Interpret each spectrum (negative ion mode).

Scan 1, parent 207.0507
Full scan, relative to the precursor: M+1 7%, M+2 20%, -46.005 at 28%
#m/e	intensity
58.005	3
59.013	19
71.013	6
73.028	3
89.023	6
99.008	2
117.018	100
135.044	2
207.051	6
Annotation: Ion formula C7H11O7-; adduct and structure open. Estimated probability 1.00. Elutes at 478 s. Energy setting: 30.

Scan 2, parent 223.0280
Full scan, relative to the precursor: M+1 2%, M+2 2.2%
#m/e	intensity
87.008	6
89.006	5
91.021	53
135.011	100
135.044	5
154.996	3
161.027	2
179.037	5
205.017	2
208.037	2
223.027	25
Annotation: Ion C7H11O6S-, likely [M-H]- of C7H12O6S; structure open. Estimated probability 0.91. Elutes at 480 s. Energy setting: 30.
Candidates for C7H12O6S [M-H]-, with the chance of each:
- O=C(O)C(O)CCSCC(O)C(=O)O (in silico): 0.14
- something else: 0.86

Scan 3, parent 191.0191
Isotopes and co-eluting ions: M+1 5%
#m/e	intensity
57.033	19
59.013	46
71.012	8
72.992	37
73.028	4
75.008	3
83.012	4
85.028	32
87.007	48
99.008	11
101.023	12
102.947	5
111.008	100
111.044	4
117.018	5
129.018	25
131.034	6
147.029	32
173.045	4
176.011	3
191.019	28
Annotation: Ion C6H7O7-, likely [M-H]- of C6H8O7; structure open. Estimated probability 0.98. Elutes at 479 s. Energy setting: 30.
Candidates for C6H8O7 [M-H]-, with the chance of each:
- Citric acid, O=C(O)CC(O)(CC(=O)O)C(=O)O: 0.44
- Isocitric acid, O=C(O)CC(C(=O)O)C(O)C(=O)O: 0.08
- 2,3,4,5-tetrahydroxy-6-oxohex-2-enoic acid, O=CC(O)C(O)C(O)=C(O)C(=O)O: 0.07
- something else: 0.41

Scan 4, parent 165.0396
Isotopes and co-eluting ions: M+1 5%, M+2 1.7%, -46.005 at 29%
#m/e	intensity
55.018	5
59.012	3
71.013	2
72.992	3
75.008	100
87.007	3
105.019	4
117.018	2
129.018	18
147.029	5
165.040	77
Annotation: Ion formula C5H9O6-; adduct and structure open. Likely class: Organooxygen compounds. Estimated probability 1.00. Elutes at 477 s. Energy setting: 30.

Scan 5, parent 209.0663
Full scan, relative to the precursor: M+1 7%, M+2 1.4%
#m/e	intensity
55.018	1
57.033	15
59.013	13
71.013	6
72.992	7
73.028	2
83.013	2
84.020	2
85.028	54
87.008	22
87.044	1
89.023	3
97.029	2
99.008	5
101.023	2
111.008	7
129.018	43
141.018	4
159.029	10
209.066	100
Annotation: Ion C7H13O7-, likely [M-H]- of C7H14O7; structure open. Estimated probability 0.99. Elutes at 477 s. Energy setting: 30.
Candidates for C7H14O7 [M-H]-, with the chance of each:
- 2,4,5,6-tetrahydroxy-3-methoxyhexanoic acid, COC(C(O)C(=O)O)C(O)C(O)CO (in silico): 0.12
- COC(CO)C(O)C(O)C(O)C(=O)O (in silico): 0.03
- something else: 0.85

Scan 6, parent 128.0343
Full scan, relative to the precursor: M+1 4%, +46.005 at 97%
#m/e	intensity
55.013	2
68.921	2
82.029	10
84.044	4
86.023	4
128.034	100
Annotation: Ion formula C5H6NO3-; adduct and structure open. Estimated probability 0.92. Elutes at 477 s. Energy setting: 30.

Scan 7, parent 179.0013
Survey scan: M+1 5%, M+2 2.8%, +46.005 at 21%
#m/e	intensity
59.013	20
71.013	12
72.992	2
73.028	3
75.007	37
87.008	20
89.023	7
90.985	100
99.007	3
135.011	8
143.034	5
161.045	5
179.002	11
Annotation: C5H7O5S- fits the precursor and fragments; [M-H]- of C5H8O5S. Structure not assigned. Elutes at 476 s. Energy setting: 30.

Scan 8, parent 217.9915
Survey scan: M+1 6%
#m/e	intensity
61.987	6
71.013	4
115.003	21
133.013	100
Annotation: No annotation. Elutes at 477 s. Energy setting: 30.

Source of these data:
Sample origin: Arabidopsis thaliana
MS platform: Thermo Q Exactive HF hybrid Orbitrap
Run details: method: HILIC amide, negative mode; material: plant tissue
Study: Arabidopsis Nit1 knockout metabolomics
Accession: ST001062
